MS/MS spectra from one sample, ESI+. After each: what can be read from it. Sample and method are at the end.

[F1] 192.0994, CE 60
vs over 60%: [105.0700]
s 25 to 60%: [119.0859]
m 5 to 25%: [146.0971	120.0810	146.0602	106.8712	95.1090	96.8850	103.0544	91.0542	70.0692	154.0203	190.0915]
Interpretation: The ion is C11H14NO2+.
Peak formulas, by exact mass: 146.0971 C10H12N+ loss of CH2O2; 146.0602 C9H8NO+ loss of C2H6O; 120.0810 C8H10N+ loss of C3H4O2; 119.0859 C9H11+ loss of C2H3NO2; 105.0700 C8H9+ loss of C3H5NO2; 103.0544 C8H7+ loss of C3H7NO2; 91.0542 C7H7+

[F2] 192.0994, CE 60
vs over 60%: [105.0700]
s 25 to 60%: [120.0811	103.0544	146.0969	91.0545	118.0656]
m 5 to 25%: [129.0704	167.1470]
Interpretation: The ion is C11H14NO2+.
Peak formulas, by exact mass: 146.0969 C10H12N+ loss of CH2O2; 129.0704 C10H9+ loss of CH5NO2; 120.0811 C8H10N+ loss of C3H4O2; 118.0656 C8H8N+ loss of C3H6O2; 105.0700 C8H9+ loss of C3H5NO2; 103.0544 C8H7+ loss of C3H7NO2; 91.0545 C7H7+

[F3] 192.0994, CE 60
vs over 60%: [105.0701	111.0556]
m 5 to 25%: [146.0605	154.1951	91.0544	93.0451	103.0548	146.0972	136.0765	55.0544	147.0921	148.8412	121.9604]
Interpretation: The ion is C11H14NO2+.
Peak formulas, by exact mass: 146.0972 C10H12N+ loss of CH2O2; 146.0605 C9H8NO+ loss of C2H6O; 136.0765 C8H10NO+ loss of C3H4O; 105.0701 C8H9+ loss of C3H5NO2; 103.0548 C8H7+ loss of C3H7NO2; 91.0544 C7H7+; 55.0544 C4H7+

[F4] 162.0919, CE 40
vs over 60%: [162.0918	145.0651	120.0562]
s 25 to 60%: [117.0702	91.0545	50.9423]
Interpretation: The ion is C10H12NO+.
Peak formulas, by exact mass: 162.0918 C10H12NO+ precursor; 145.0651 C10H9O+ loss of NH3; 117.0702 C9H9+ loss of CH3NO; 91.0545 C7H7+ loss of C3H5NO

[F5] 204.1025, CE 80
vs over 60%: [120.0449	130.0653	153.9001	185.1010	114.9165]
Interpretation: Unassigned.

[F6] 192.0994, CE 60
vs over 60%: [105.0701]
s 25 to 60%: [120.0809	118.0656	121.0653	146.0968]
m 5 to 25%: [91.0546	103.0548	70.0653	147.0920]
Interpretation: The ion is C11H14NO2+.
Peak formulas, by exact mass: 146.0968 C10H12N+ loss of CH2O2; 121.0653 C8H9O+ loss of C3H5NO; 120.0809 C8H10N+ loss of C3H4O2; 118.0656 C8H8N+ loss of C3H6O2; 105.0701 C8H9+ loss of C3H5NO2; 103.0548 C8H7+ loss of C3H7NO2; 91.0546 C7H7+; 70.0653 C4H8N+

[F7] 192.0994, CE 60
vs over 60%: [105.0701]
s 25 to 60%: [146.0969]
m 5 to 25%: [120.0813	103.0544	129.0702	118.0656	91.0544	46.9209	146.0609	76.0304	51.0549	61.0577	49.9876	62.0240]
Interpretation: The ion is C11H14NO2+.
Peak formulas, by exact mass: 146.0969 C10H12N+ loss of CH2O2; 146.0609 C9H8NO+ loss of C2H6O; 129.0702 C10H9+ loss of CH5NO2; 120.0813 C8H10N+ loss of C3H4O2; 118.0656 C8H8N+ loss of C3H6O2; 105.0701 C8H9+ loss of C3H5NO2; 103.0544 C8H7+ loss of C3H7NO2; 91.0544 C7H7+; 76.0304 C6H4+•; 62.0240 CH4NO2+

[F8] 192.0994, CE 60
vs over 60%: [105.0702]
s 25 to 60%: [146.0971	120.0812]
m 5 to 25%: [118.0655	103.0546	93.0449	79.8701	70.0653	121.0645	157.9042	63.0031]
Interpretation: The ion is C11H14NO2+.
Peak formulas, by exact mass: 146.0971 C10H12N+ loss of CH2O2; 121.0645 C8H9O+ loss of C3H5NO; 120.0812 C8H10N+ loss of C3H4O2; 118.0655 C8H8N+ loss of C3H6O2; 105.0702 C8H9+ loss of C3H5NO2; 103.0546 C8H7+ loss of C3H7NO2; 70.0653 C4H8N+

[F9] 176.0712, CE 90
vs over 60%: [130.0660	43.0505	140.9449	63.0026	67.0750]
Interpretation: No annotation.

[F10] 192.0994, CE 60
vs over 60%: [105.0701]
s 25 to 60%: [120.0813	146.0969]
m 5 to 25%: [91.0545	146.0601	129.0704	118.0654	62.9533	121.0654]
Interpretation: The ion is C11H14NO2+.
Peak formulas, by exact mass: 146.0969 C10H12N+ loss of CH2O2; 146.0601 C9H8NO+ loss of C2H6O; 129.0704 C10H9+ loss of CH5NO2; 121.0654 C8H9O+ loss of C3H5NO; 120.0813 C8H10N+ loss of C3H4O2; 118.0654 C8H8N+ loss of C3H6O2; 105.0701 C8H9+ loss of C3H5NO2; 91.0545 C7H7+

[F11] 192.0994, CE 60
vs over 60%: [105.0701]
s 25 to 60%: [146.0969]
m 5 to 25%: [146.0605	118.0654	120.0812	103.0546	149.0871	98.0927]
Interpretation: The ion is C11H14NO2+.
Peak formulas, by exact mass: 146.0969 C10H12N+ loss of CH2O2; 146.0605 C9H8NO+ loss of C2H6O; 120.0812 C8H10N+ loss of C3H4O2; 118.0654 C8H8N+ loss of C3H6O2; 105.0701 C8H9+ loss of C3H5NO2; 103.0546 C8H7+ loss of C3H7NO2

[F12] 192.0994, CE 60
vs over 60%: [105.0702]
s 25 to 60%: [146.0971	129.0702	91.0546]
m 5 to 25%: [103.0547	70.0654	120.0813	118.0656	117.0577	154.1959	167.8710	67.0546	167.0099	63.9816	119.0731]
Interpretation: The ion is C11H14NO2+.
Peak formulas, by exact mass: 146.0971 C10H12N+ loss of CH2O2; 129.0702 C10H9+ loss of CH5NO2; 120.0813 C8H10N+ loss of C3H4O2; 119.0731 C8H9N+•; 118.0656 C8H8N+ loss of C3H6O2; 117.0577 C8H7N+•; 105.0702 C8H9+ loss of C3H5NO2; 103.0547 C8H7+ loss of C3H7NO2; 91.0546 C7H7+; 70.0654 C4H8N+; 67.0546 C5H7+

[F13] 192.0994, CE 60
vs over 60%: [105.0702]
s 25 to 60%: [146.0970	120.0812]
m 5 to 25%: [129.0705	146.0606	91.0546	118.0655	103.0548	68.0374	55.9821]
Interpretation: The ion is C11H14NO2+.
Peak formulas, by exact mass: 146.0970 C10H12N+ loss of CH2O2; 146.0606 C9H8NO+ loss of C2H6O; 129.0705 C10H9+ loss of CH5NO2; 120.0812 C8H10N+ loss of C3H4O2; 118.0655 C8H8N+ loss of C3H6O2; 105.0702 C8H9+ loss of C3H5NO2; 103.0548 C8H7+ loss of C3H7NO2; 91.0546 C7H7+

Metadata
Species: Bacteroides uniformis
MS platform: Thermo Orbitrap Exploris 480
Material: culture supernatant
Strain: strain H2
Medium: tryptic soy broth
This injection: sample source: Human gut bacteria; condition: MECFS; chromatography: Reversed phase; CORTECS UPLC T3 (50 x 2.1mm, 1.6um)
Dataset: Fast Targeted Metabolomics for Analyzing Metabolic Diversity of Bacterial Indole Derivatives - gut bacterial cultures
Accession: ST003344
